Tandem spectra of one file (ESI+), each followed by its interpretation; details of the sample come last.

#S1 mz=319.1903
319.1928   7 <precursor>
301.1802   27 <C19H25O3+ (H2O lost)>
283.1696   25 <C19H23O2+ (2 H2O lost)>
273.1495   5 <C17H21O3+ (C2H6O lost)>
255.1750   5 <C18H23O+ (CH2O2 + H2O lost)>
205.1223   4
203.1069   25 <C13H15O2+ (C6H12O2 lost)>
189.0912   8 <C12H13O2+ (C7H14O2 lost)>
177.0916   10 <C11H13O2+ (C8H14O2 lost)>
165.0913   100 <C10H13O2+ (C9H14O2 lost)>
149.0964   11 <C10H13O+ (C9H14O3 lost)>
137.0965   4
125.0964   3
97.1013   3
93.0702   4 <C7H9+>
-> Ion formula C19H27O4+; adduct and structure open. Elutes at 262 s.

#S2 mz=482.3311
464.3214   4
446.3096   24 <C27H44NO2S+ (2 H2O lost)>
428.2987   100 <C27H42NOS+ (3 H2O lost)>
380.2930   3
337.2526   41 <C24H33O+ (C3H15NO3S lost)>
319.2425   21 <C24H31+ (C3H17NO4S lost)>
295.2434   4
255.1744   3 <C18H23O+>
227.1807   10 <C17H23+>
227.1438   9 <C16H19O+>
213.1640   13 <C16H21+>
211.1497   5
209.1322   12 <C16H17+>
199.1490   6 <C15H19+>
187.1488   4
185.1332   6 <C14H17+>
175.1483   3
174.0952   12 <C8H16NOS+>
159.1176   7 <C12H15+>
147.1180   6 <C11H15+>
133.1018   4 <C10H13+>
123.1172   4
109.1016   4
95.0855   3 <C7H11+>
92.0530   15 <C3H10NS+>
85.0651   4
81.0704   6
75.0267   96 <C3H7S+>
-> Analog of Met-CA (CSCCC(NC(=O)CCC(C)C1CCC2C3C(O)CC4CC(O)CCC4(C)C3CC(O)C12C)C(=O)O); mass difference -58.0055, -C2H2O2. That gives C27H47NO4S ([M+H]+). The link is tentative. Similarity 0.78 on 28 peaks. Elutes at 277 s.

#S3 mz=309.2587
309.2583   100 <precursor>
285.0297   2
227.1798   6 <C17H23+ (C6H10 lost)>
215.1803   7 <C16H23+ (C7H10 lost)>
213.1646   6 <C16H21+ (C7H12 lost)>
201.1635   8 <C15H21+ (C8H12 lost)>
199.1479   8 <C15H19+ (C8H14 lost)>
187.1477   3 <C14H19+ (C9H14 lost)>
185.1335   2 <C14H17+ (C9H16 lost)>
171.1181   2
161.1326   4 <C12H17+ (C11H16 lost)>
159.1173   4 <C12H15+ (C11H18 lost)>
157.1013   2 <C12H13+ (C11H20 lost)>
149.1326   13 <C11H17+ (C12H16 lost)>
147.1170   6 <C11H15+ (C12H18 lost)>
145.1013   40 <C11H13+ (C12H20 lost)>
121.1014   4 <C9H13+ (C14H20 lost)>
119.0853   2 <C9H11+ (C14H22 lost)>
109.1014   4 <C8H13+>
107.0857   2 <C8H11+>
105.0700   4 <C8H9+>
95.0857   4 <C7H11+>
93.0698   2 <C7H9+>
81.0703   4 <C6H9+>
-> Ion formula C23H33+; adduct and structure open. May be an in-source fragment. Elutes at 302 s.

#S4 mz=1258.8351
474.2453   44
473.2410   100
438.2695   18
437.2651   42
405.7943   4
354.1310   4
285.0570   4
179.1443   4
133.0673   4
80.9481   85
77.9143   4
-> No annotation. Elutes at 328 s.

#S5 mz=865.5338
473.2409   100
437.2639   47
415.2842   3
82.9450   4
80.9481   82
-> Not annotated. Elutes at 330 s.

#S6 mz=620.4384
620.4343   13 <precursor>
614.8107   5
603.4104   12 <C32H59O10+ (NH3 lost)>
491.2844   8 <C24H43O10+ (C8H19N lost)>
363.1195   4
321.2423   13 <C20H33O3+>
288.9231   6
277.2168   36 <C18H29O2+>
259.2064   5 <C18H27O+>
233.1906   35 <C16H25O+>
191.1056   4
177.1127   18 <C8H17O4+>
175.0960   7 <C8H15O4+>
165.0915   16 <C10H13O2+>
163.1120   5 <C11H15O+>
147.0808   14 <C10H11O+>
133.0862   71 <C6H13O3+>
131.0703   5 <C6H11O3+>
121.0651   22 <C8H9O+>
91.0538   4 <C7H7+>
89.0599   100 <C4H9O2+>
87.0442   16 <C4H7O2+>
-> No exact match. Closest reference: Nonoxynol-9, CCCCCCCCCc1ccc(OCCOCCOCCOCCOCCOCCOCCOCCOCCO)cc1 ([M+NH4]+ 634.4525), shifted by -14.0157 (-CH2). That gives C32H58O10 ([M+NH4]+). Reads as one CH2 fewer (demethylated form or lower homolog). The formula is firmer than the structure. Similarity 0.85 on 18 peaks. Elutes at 368 s.

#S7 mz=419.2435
401.2331   6 <C24H33O5+ (H2O lost)>
275.1285   3
263.1288   5 <C15H19O4+ (C9H16O2 lost)>
251.1279   4 <C14H19O4+ (C10H16O2 lost)>
245.1175   4
239.1074   3
237.1126   9 <C13H17O4+ (C11H18O2 lost)>
235.0975   7 <C13H15O4+ (C11H20O2 lost)>
231.1020   12 <C14H15O3+ (C10H20O3 lost)>
223.0963   4
219.1020   4
197.0811   100 <C10H13O4+>
195.1021   6 <C11H15O3+>
181.0861   5 <C10H13O3+>
169.0863   5 <C9H13O3+>
154.0628   4
151.1122   6 <C10H15O+>
151.0759   5 <C9H11O2+>
133.1013   5 <C10H13+>
123.1171   5 <C9H15+>
109.1014   5 <C8H13+>
107.0856   5 <C8H11+>
95.0858   11 <C7H11+>
93.0701   6 <C7H9+>
81.0701   7 <C6H9+>
-> Ion formula C24H35O6+; adduct and structure open. Likely class: Prenol lipids. Elutes at 390 s.

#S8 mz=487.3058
469.2942   4 <C29H41O5+ (H2O lost)>
291.2332   3
245.1163   3
237.1125   12 <C13H17O4+>
235.0967   5 <C13H15O4+>
231.1019   7 <C14H15O3+>
197.0811   100 <C10H13O4+>
195.1018   3
181.0860   4 <C10H13O3+>
169.0856   4 <C9H13O3+>
154.0627   3
151.1119   3
151.0757   6 <C9H11O2+>
149.1324   3
135.1169   5 <C10H15+>
133.1014   3
123.1170   4 <C9H15+>
121.1014   6 <C9H13+>
109.1013   8 <C8H13+>
107.0856   5 <C8H11+>
95.0856   11 <C7H11+>
93.0701   5 <C7H9+>
81.0702   7 <C6H9+>
-> Ion formula C29H43O6+; adduct and structure open. Likely class: Prenol lipids. Elutes at 444 s.

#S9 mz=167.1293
167.1293   19 <precursor>
150.1028   17 <C8H12N3+ (NH3 lost)>
126.1027   6 <C6H12N3+ (C2H3N lost)>
125.0824   100 <C5H9N4+ (C3H6 lost)>
124.0872   8 <C6H10N3+ (C2H5N lost)>
112.0871   3
111.0918   5 <C6H11N2+ (C2H4N2 lost)>
109.0762   13 <C6H9N2+ (C2H6N2 lost)>
98.0714   3
85.0762   4
84.0811   3
83.0606   3
-> C8H15N4+; most likely C8H14N4 as [M+H]+. No structure assigned. Elutes at 450 s.

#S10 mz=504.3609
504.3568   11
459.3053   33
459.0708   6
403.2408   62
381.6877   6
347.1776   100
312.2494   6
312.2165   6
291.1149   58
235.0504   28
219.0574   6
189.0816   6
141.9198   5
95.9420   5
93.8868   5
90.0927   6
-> Not annotated. Elutes at 473 s.

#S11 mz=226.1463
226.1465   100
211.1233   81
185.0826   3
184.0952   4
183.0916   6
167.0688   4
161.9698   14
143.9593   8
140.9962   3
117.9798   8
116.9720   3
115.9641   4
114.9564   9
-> Unassigned. Elutes at 482 s.

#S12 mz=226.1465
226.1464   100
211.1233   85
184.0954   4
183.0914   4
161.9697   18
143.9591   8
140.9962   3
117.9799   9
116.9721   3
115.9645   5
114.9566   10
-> Not annotated. Elutes at 491 s.

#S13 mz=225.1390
225.1389   100 <precursor>
183.0919   48 <C12H11N2+ (C3H6 lost)>
182.0841   8 <C12H10N2+•>
167.0730   4
166.0653   31 <C12H8N+ (C3H9N lost)>
-> C15H17N2+; most likely C15H16N2 as [M+H]+. No structure assigned. Elutes at 502 s.

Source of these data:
Sample origin: Mus musculus
Mass spectrometer: Q Exactive
Preparation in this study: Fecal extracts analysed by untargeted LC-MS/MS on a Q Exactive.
Treatment: BSH inactive (BSH-)
Material: feces
Medium: high-fat diet
Study: BSH diet mouse fecal QE
Repository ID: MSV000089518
